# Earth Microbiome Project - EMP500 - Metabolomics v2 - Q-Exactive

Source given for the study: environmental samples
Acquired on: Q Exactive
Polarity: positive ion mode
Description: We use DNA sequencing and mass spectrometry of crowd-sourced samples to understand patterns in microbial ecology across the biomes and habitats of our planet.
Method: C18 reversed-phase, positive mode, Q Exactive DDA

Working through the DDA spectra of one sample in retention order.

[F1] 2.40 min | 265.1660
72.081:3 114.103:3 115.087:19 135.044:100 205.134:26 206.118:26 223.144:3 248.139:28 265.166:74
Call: Ion C13H21N4O2+, likely [M+H]+ of C13H20N4O2; structure open.
Annotated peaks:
- m/z 265.166 precursor
- m/z 248.139 C13H18N3O2+ loss of NH3
- m/z 206.118 C12H16NO2+ loss of CH5N3
- m/z 205.134 C12H17N2O+ loss of CH4N2O
- m/z 135.044 C8H7O2+
- m/z 115.087 C5H11N2O+

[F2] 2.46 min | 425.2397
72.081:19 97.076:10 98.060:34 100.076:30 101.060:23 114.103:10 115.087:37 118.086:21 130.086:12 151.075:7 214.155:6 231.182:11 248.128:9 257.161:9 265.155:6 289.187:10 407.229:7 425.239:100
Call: Ion C20H33N4O6+, likely [M+H]+ of C20H32N4O6; structure open.
Annotated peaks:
- m/z 425.239 precursor
- m/z 407.229 C20H31N4O5+ loss of H2O
- m/z 289.187 C12H25N4O4+
- m/z 265.155 C14H21N2O3+
- m/z 257.161 C11H21N4O3+
- m/z 248.128 C14H18NO3+
- m/z 231.182 C10H23N4O2+
- m/z 214.155 C10H20N3O2+
- m/z 151.075 C9H11O2+
- m/z 130.086 C6H12NO2+
- m/z 118.086 C5H12NO2+
- m/z 115.087 C5H11N2O+
- m/z 114.103 C5H12N3+
- m/z 101.060 C5H9O2+
- m/z 100.076 C5H10NO+
- m/z 98.060 C5H8NO+
- m/z 97.076 C5H9N2+
- m/z 72.081 C4H10N+

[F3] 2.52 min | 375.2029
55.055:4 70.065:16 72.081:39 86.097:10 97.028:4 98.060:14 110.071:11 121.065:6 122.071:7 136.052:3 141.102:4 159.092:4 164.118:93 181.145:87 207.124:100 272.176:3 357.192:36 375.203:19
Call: Ion C19H27N4O4+, likely [M+H]+ of C19H26N4O4; structure open.
Ranked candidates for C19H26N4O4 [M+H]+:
- 0.10 COc1ccc(C(O)C(O)C(=O)NCCCCNc2nccc(C)n2)cc1 (in silico)
- 0.90 none of these
Annotated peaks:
- m/z 375.203 precursor
- m/z 357.192 C19H25N4O3+ loss of H2O
- m/z 207.124 C10H15N4O+
- m/z 181.145 C9H17N4+
- m/z 164.118 C9H14N3+
- m/z 141.102 C7H13N2O+
- m/z 122.071 C6H8N3+
- m/z 121.065 C8H9O+
- m/z 110.071 C5H8N3+
- m/z 98.060 C5H8NO+
- m/z 97.028 C5H5O2+
- m/z 86.097 C5H12N+
- m/z 72.081 C4H10N+
- m/z 70.065 C4H8N+
- m/z 55.055 C4H7+

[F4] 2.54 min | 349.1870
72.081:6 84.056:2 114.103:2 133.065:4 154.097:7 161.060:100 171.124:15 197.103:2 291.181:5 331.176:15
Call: Ion C17H25N4O4+, likely [M+H]+ of C17H24N4O4; structure open.
Annotated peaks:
- m/z 331.176 C17H23N4O3+ loss of H2O
- m/z 291.181 C15H23N4O2+ loss of C2H2O2
- m/z 171.124 C7H15N4O+
- m/z 161.060 C10H9O2+
- m/z 154.097 C7H12N3O+
- m/z 72.081 C4H10N+

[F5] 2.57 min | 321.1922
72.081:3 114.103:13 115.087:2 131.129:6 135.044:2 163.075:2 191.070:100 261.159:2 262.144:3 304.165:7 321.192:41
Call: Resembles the [M+H]+ spectrum of Coumaroyl agmatine (NC(N)=NCCCCNC(=O)C=Cc1ccc(O)cc1, m/z 277.1659); the precursor differs by +C2H4O. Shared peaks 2, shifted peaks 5. Formula C16H24N4O3, [M+H]+. The formula is firmer than the structure.
Annotated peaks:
- m/z 321.192 precursor
- m/z 304.165 C16H22N3O3+ loss of NH3
- m/z 262.144 C15H20NO3+ loss of CH5N3
- m/z 261.159 C15H21N2O2+ loss of CH4N2O
- m/z 191.070 C11H11O3+
- m/z 163.075 C10H11O2+
- m/z 131.129 C5H15N4+
- m/z 115.087 C5H11N2O+
- m/z 114.103 C5H12N3+
- m/z 72.081 C4H10N+

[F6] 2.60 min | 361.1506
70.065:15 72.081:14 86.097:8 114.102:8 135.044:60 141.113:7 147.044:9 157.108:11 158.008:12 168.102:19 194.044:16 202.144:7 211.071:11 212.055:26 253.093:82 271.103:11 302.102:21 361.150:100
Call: Ion C17H21N4O5+, likely [M+H]+ of C17H20N4O5; structure open.
Annotated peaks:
- m/z 361.150 precursor
- m/z 302.102 C16H16NO5+ loss of CH5N3
- m/z 271.103 C10H15N4O5+ loss of C7H6
- m/z 253.093 C10H13N4O4+
- m/z 212.055 C9H10NO5+
- m/z 211.071 C9H11N2O4+
- m/z 194.044 C9H8NO4+
- m/z 168.102 C9H14NO2+
- m/z 158.008 C5H4NO5+
- m/z 157.108 C6H13N4O+
- m/z 147.044 C9H7O2+
- m/z 141.113 C6H13N4+
- m/z 135.044 C8H7O2+
- m/z 114.102 C5H12N3+
- m/z 86.097 C5H12N+
- m/z 72.081 C4H10N+
- m/z 70.065 C4H8N+

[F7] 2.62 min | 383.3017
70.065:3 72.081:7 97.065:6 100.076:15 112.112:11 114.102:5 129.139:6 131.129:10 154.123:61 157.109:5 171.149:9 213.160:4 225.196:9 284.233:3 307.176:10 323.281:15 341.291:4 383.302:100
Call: Ion C20H39N4O3+, likely [M+H]+ of C20H38N4O3; structure open.
Annotated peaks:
- m/z 383.302 precursor
- m/z 341.291 C18H37N4O2+ loss of C2H2O
- m/z 323.281 C18H35N4O+ loss of C2H4O2
- m/z 284.233 C15H30N3O2+ loss of C5H9NO
- m/z 225.196 C13H25N2O+
- m/z 213.160 C11H21N2O2+
- m/z 171.149 C9H19N2O+
- m/z 157.109 C6H13N4O+
- m/z 154.123 C9H16NO+
- m/z 131.129 C5H15N4+
- m/z 129.139 C7H17N2+
- m/z 114.102 C5H12N3+
- m/z 112.112 C7H14N+
- m/z 100.076 C5H10NO+
- m/z 97.065 C6H9O+
- m/z 72.081 C4H10N+
- m/z 70.065 C4H8N+

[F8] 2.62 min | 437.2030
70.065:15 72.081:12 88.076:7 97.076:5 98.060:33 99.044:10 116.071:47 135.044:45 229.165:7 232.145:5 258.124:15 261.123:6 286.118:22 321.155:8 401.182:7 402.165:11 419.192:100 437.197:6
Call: Ion C20H29N4O7+, likely [M+H]+ of C20H28N4O7; structure open.
Annotated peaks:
- m/z 419.192 C20H27N4O6+ loss of H2O
- m/z 402.165 C20H24N3O6+ loss of H2O + NH3
- m/z 401.182 C20H25N4O5+ loss of 2 H2O
- m/z 321.155 C15H21N4O4+
- m/z 286.118 C15H16N3O3+
- m/z 261.123 C14H17N2O3+
- m/z 258.124 C14H16N3O2+
- m/z 232.145 C13H18N3O+
- m/z 229.165 C10H21N4O2+
- m/z 135.044 C8H7O2+
- m/z 116.071 C5H10NO2+
- m/z 99.044 C5H7O2+
- m/z 98.060 C5H8NO+
- m/z 97.076 C5H9N2+
- m/z 88.076 C4H10NO+
- m/z 72.081 C4H10N+
- m/z 70.065 C4H8N+

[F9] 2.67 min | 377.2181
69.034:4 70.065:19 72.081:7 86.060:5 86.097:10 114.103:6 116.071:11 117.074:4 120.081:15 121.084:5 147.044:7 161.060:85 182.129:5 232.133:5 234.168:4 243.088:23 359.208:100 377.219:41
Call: Composition C19H29N4O4+; not identified further.
Ranked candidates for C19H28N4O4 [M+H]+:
- 0.12 COc1ccc(C=CC(=O)NCCCCNC(=O)C(N)CCC(N)=O)cc1 (in silico)
- 0.88 none of these
Annotated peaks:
- m/z 377.219 precursor
- m/z 359.208 C19H27N4O3+ loss of H2O
- m/z 243.088 C14H13NO3+•
- m/z 232.133 C14H18NO2+
- m/z 182.129 C9H16N3O+
- m/z 161.060 C10H9O2+
- m/z 147.044 C9H7O2+
- m/z 120.081 C8H10N+
- m/z 116.071 C5H10NO2+
- m/z 114.103 C5H12N3+
- m/z 86.097 C5H12N+
- m/z 86.060 C4H8NO+
- m/z 72.081 C4H10N+
- m/z 70.065 C4H8N+
- m/z 69.034 C4H5O+

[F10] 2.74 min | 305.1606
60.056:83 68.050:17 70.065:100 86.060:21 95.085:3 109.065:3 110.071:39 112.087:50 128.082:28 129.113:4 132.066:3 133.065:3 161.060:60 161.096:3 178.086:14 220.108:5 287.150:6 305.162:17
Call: Best ion formula, uncertain: C15H21N4O3+.
Annotated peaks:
- m/z 305.162 precursor
- m/z 287.150 C15H19N4O2+ loss of H2O
- m/z 220.108 C11H14N3O2+ loss of C4H7NO
- m/z 178.086 C10H12NO2+
- m/z 161.060 C10H9O2+
- m/z 128.082 C5H10N3O+
- m/z 112.087 C5H10N3+
- m/z 110.071 C5H8N3+
- m/z 86.060 C4H8NO+
- m/z 70.065 C4H8N+
- m/z 68.050 C4H6N+

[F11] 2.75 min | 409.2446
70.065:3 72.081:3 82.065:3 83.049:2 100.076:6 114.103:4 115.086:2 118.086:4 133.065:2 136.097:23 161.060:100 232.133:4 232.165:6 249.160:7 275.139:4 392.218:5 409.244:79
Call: Ion C20H33N4O5+, likely [M+H]+ of C20H32N4O5; structure open.
Ranked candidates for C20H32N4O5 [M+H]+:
- 0.14 COc1ccc(C=CC(=O)NCCCCNC(=N)NCC(O)C(C)(O)CO)cc1 (in silico)
- 0.86 none of these
Annotated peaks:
- m/z 409.244 precursor
- m/z 392.218 C20H30N3O5+ loss of NH3
- m/z 275.139 C15H19N2O3+
- m/z 249.160 C14H21N2O2+
- m/z 232.165 C10H22N3O3+
- m/z 161.060 C10H9O2+
- m/z 136.097 C5H14NO3+
- m/z 114.103 C5H12N3+
- m/z 100.076 C5H10NO+

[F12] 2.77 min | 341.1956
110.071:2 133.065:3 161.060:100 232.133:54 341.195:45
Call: No confident match or formula.

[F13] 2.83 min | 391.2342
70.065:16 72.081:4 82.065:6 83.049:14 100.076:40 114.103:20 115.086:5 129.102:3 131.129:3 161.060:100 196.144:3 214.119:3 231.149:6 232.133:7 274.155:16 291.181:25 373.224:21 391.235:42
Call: Ion C20H31N4O4+, likely [M+H]+ of C20H30N4O4; structure open.
Ranked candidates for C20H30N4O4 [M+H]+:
- 0.15 COc1ccc(C=CC(=O)NCCCCNC(=N)NCC2OC2(C)CO)cc1 (in silico)
- 0.85 none of these
Annotated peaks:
- m/z 391.235 precursor
- m/z 373.224 C20H29N4O3+ loss of H2O
- m/z 291.181 C15H23N4O2+
- m/z 274.155 C15H20N3O2+
- m/z 232.133 C14H18NO2+
- m/z 231.149 C14H19N2O+
- m/z 161.060 C10H9O2+
- m/z 115.086 C5H11N2O+
- m/z 114.103 C5H12N3+
- m/z 100.076 C5H10NO+
- m/z 83.049 C5H7O+
- m/z 82.065 C5H8N+
- m/z 72.081 C4H10N+
- m/z 70.065 C4H8N+

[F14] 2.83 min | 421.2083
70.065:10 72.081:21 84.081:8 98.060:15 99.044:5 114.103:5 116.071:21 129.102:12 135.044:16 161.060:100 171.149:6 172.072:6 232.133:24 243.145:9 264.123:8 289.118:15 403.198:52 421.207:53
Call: Best ion formula, uncertain: C20H29N4O6+.
Annotated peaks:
- m/z 421.207 precursor
- m/z 403.198 C20H27N4O5+ loss of H2O
- m/z 289.118 C15H17N2O4+
- m/z 264.123 C14H18NO4+
- m/z 243.145 C10H19N4O3+
- m/z 232.133 C14H18NO2+
- m/z 172.072 C6H10N3O3+
- m/z 171.149 C9H19N2O+
- m/z 161.060 C10H9O2+
- m/z 135.044 C8H7O2+
- m/z 129.102 C6H13N2O+
- m/z 116.071 C5H10NO2+
- m/z 114.103 C5H12N3+
- m/z 99.044 C5H7O2+
- m/z 98.060 C5H8NO+
- m/z 84.081 C5H10N+
- m/z 72.081 C4H10N+
- m/z 70.065 C4H8N+

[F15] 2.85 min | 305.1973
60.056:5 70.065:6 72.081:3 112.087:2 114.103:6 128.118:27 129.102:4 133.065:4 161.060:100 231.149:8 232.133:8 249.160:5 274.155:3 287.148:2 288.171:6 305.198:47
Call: Best ion formula, uncertain: C16H25N4O2+.
Annotated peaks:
- m/z 305.198 precursor
- m/z 288.171 C16H22N3O2+ loss of NH3
- m/z 249.160 C14H21N2O2+ loss of C2H4N2
- m/z 232.133 C14H18NO2+ loss of C2H7N3
- m/z 231.149 C14H19N2O+ loss of C2H6N2O
- m/z 161.060 C10H9O2+
- m/z 128.118 C6H14N3+
- m/z 114.103 C5H12N3+
- m/z 70.065 C4H8N+

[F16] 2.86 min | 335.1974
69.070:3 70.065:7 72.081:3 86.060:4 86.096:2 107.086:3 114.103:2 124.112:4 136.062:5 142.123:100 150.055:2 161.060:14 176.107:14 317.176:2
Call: Ion C18H27N2O4+, likely [M+H]+ of C18H26N2O4; structure open.
Annotated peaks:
- m/z 176.107 C11H14NO+
- m/z 161.060 C10H9O2+
- m/z 142.123 C8H16NO+
- m/z 86.060 C4H8NO+
- m/z 70.065 C4H8N+

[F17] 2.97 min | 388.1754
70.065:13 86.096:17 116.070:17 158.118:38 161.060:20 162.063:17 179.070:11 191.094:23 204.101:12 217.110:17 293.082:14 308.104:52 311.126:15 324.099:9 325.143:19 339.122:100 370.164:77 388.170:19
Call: Ion C21H26NO6+, likely [M+H]+ of C21H25NO6; structure open.
Annotated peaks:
- m/z 370.164 C21H24NO5+ loss of H2O
- m/z 339.122 C20H19O5+ loss of CH7NO
- m/z 325.143 C20H21O4+ loss of CH5NO2
- m/z 308.104 C19H16O4+•
- m/z 293.082 C18H13O4+ loss of C3H13NO2
- m/z 217.110 C13H15NO2+•
- m/z 204.101 C12H14NO2+
- m/z 191.094 C11H13NO2+•
- m/z 179.070 C10H11O3+
- m/z 161.060 C10H9O2+
- m/z 158.118 C8H16NO2+
- m/z 116.070 C5H10NO2+
- m/z 86.096 C5H12N+
- m/z 70.065 C4H8N+

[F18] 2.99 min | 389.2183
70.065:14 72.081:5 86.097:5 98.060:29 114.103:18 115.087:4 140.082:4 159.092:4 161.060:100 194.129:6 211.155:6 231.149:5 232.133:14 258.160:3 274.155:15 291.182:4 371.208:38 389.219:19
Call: Ion C20H29N4O4+, likely [M+H]+ of C20H28N4O4; structure open.
Annotated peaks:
- m/z 389.219 precursor
- m/z 371.208 C20H27N4O3+ loss of H2O
- m/z 274.155 C15H20N3O2+
- m/z 232.133 C14H18NO2+
- m/z 231.149 C14H19N2O+
- m/z 211.155 C10H19N4O+
- m/z 194.129 C10H16N3O+
- m/z 161.060 C10H9O2+
- m/z 115.087 C5H11N2O+
- m/z 114.103 C5H12N3+
- m/z 98.060 C5H8NO+
- m/z 86.097 C5H12N+
- m/z 72.081 C4H10N+
- m/z 70.065 C4H8N+

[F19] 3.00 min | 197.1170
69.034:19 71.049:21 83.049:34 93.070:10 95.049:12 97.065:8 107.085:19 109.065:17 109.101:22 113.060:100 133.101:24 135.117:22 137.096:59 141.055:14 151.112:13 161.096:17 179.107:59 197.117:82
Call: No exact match. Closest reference: 3-hydroxy-4-decenoic acid, CCCCCC=CC(O)CC(=O)O ([M+H-H2O]+ 169.1223), shifted by +27.9949 (+CO). (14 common, 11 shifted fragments) That gives C11H17O3+. The scaffold is a hypothesis.
Annotated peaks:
- m/z 197.117 precursor
- m/z 179.107 C11H15O2+ loss of H2O
- m/z 161.096 C11H13O+ loss of 2 H2O
- m/z 151.112 C10H15O+ loss of CH2O2
- m/z 141.055 C7H9O3+ loss of C4H8
- m/z 137.096 C9H13O+ loss of C2H4O2
- m/z 113.060 C6H9O2+ loss of C5H8O
- m/z 109.101 C8H13+ loss of C3H4O3
- m/z 109.065 C7H9O+ loss of C4H8O2
- m/z 107.085 C8H11+ loss of C3H6O3
- m/z 97.065 C6H9O+
- m/z 95.049 C6H7O+
- m/z 93.070 C7H9+
- m/z 83.049 C5H7O+
- m/z 71.049 C4H7O+
- m/z 69.034 C4H5O+

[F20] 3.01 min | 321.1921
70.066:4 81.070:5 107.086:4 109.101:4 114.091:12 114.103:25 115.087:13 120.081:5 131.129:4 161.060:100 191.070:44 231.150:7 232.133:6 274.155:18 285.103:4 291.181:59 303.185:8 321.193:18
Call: Ion C16H25N4O3+, likely [M+H]+ of C16H24N4O3; structure open.
Ranked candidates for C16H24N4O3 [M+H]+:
- 0.14 COc1ccc(C=CC(=O)NCCCCN=C(N)N)cc1OC
- 0.86 none of these
Annotated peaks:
- m/z 321.193 precursor
- m/z 291.181 C15H23N4O2+ loss of CH2O
- m/z 274.155 C15H20N3O2+ loss of CH5NO
- m/z 232.133 C14H18NO2+ loss of C2H7N3O
- m/z 231.150 C14H19N2O+ loss of C2H6N2O2
- m/z 191.070 C11H11O3+
- m/z 161.060 C10H9O2+
- m/z 131.129 C5H15N4+
- m/z 120.081 C8H10N+
- m/z 115.087 C5H11N2O+
- m/z 114.103 C5H12N3+
- m/z 114.091 C6H12NO+
- m/z 109.101 C8H13+
- m/z 107.086 C8H11+
- m/z 81.070 C6H9+
- m/z 70.066 C4H8N+

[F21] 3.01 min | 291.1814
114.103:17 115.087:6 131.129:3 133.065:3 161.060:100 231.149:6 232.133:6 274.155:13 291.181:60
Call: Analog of Coumaroyl agmatine (NC(N)=NCCCCNC(=O)C=Cc1ccc(O)cc1); mass difference +14.0157, +CH2. (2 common, 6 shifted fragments) Likely C15H22N4O2, observed as [M+H]+. Probably one more CH2 (methylated form or homolog); the site is not known. Treat the relationship as a lead only. Co-elutes with F20, which gives this ion as a fragment: possibly formed in the source.
Annotated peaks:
- m/z 291.181 precursor
- m/z 274.155 C15H20N3O2+ loss of NH3
- m/z 232.133 C14H18NO2+ loss of CH5N3
- m/z 231.149 C14H19N2O+ loss of CH4N2O
- m/z 161.060 C10H9O2+
- m/z 133.065 C9H9O+
- m/z 131.129 C5H15N4+
- m/z 115.087 C5H11N2O+
- m/z 114.103 C5H12N3+

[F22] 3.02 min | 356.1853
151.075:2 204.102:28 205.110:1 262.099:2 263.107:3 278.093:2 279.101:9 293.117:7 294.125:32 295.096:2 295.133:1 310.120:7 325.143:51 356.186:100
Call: Composition C21H26NO4+; not identified further.
Annotated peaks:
- m/z 356.186 precursor
- m/z 325.143 C20H21O4+ loss of CH5N
- m/z 310.120 C19H18O4+•
- m/z 294.125 C19H18O3+•
- m/z 293.117 C19H17O3+ loss of C2H9NO
- m/z 279.101 C18H15O3+ loss of C3H11NO
- m/z 263.107 C18H15O2+ loss of C3H11NO2
- m/z 204.102 C12H14NO2+
- m/z 151.075 C9H11O2+

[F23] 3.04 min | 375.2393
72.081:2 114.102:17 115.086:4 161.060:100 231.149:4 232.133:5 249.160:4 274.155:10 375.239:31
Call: Ion C20H31N4O3+, likely [M+H]+ of C20H30N4O3; structure open.
Ranked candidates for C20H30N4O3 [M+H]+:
- 0.12 COc1ccc(C=CC(=O)NCCCCNC(=N)NCC2OC2(C)C)cc1 (in silico)
- 0.03 COc1ccc(C=CC(=O)NCCCCNC(=N)NCC=C(C)CO)cc1 (in silico)
- 0.85 none of these
Annotated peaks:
- m/z 375.239 precursor
- m/z 274.155 C15H20N3O2+
- m/z 249.160 C14H21N2O2+
- m/z 232.133 C14H18NO2+
- m/z 231.149 C14H19N2O+
- m/z 161.060 C10H9O2+
- m/z 115.086 C5H11N2O+
- m/z 114.102 C5H12N3+

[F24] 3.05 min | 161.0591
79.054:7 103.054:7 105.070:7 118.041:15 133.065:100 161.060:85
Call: Composition C10H9O2+; not identified further.
Annotated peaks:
- m/z 161.060 precursor
- m/z 133.065 C9H9O+ loss of CO
- m/z 118.041 C8H6O+•
- m/z 105.070 C8H9+ loss of C2O2
- m/z 103.054 C8H7+ loss of C2H2O2
- m/z 79.054 C6H7+ loss of C4H2O2

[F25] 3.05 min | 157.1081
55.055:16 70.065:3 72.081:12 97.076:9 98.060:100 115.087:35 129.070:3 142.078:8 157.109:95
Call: Composition C6H13N4O+; not identified further.
Annotated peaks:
- m/z 157.109 precursor
- m/z 115.087 C5H11N2O+ loss of CH2N2
- m/z 98.060 C5H8NO+ loss of CH5N3
- m/z 97.076 C5H9N2+ loss of CH4N2O
- m/z 72.081 C4H10N+ loss of C2H3N3O
- m/z 55.055 C4H7+

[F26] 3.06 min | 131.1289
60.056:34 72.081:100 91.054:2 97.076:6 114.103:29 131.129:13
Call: Composition C5H15N4+; not identified further. Class: Organonitrogen compounds.
Annotated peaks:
- m/z 131.129 precursor
- m/z 114.103 C5H12N3+ loss of NH3
- m/z 72.081 C4H10N+ loss of CH5N3

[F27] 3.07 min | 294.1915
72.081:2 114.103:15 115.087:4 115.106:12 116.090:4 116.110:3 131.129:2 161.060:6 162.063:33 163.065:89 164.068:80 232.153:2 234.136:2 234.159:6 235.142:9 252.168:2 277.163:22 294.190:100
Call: Unassigned.

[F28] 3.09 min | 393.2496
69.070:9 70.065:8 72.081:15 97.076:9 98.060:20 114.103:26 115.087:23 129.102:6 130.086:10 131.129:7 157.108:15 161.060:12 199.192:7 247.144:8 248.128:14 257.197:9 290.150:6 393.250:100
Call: Ion C20H33N4O4+, likely [M+H]+ of C20H32N4O4; structure open.
Annotated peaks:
- m/z 393.250 precursor
- m/z 290.150 C15H20N3O3+
- m/z 257.197 C12H25N4O2+
- m/z 248.128 C14H18NO3+
- m/z 247.144 C14H19N2O2+
- m/z 199.192 C10H23N4+
- m/z 161.060 C10H9O2+
- m/z 157.108 C6H13N4O+
- m/z 131.129 C5H15N4+
- m/z 130.086 C6H12NO2+
- m/z 129.102 C6H13N2O+
- m/z 115.087 C5H11N2O+
- m/z 114.103 C5H12N3+
- m/z 98.060 C5H8NO+
- m/z 97.076 C5H9N2+
- m/z 72.081 C4H10N+
- m/z 70.065 C4H8N+
- m/z 69.070 C5H9+

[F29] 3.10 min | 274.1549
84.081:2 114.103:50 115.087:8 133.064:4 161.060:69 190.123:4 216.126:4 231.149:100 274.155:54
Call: Formula only (level 4): C15H19N3O2, [M+H]+.
Annotated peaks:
- m/z 274.155 precursor
- m/z 231.149 C14H19N2O+ loss of HNCO
- m/z 161.060 C10H9O2+
- m/z 115.087 C5H11N2O+
- m/z 114.103 C5H12N3+
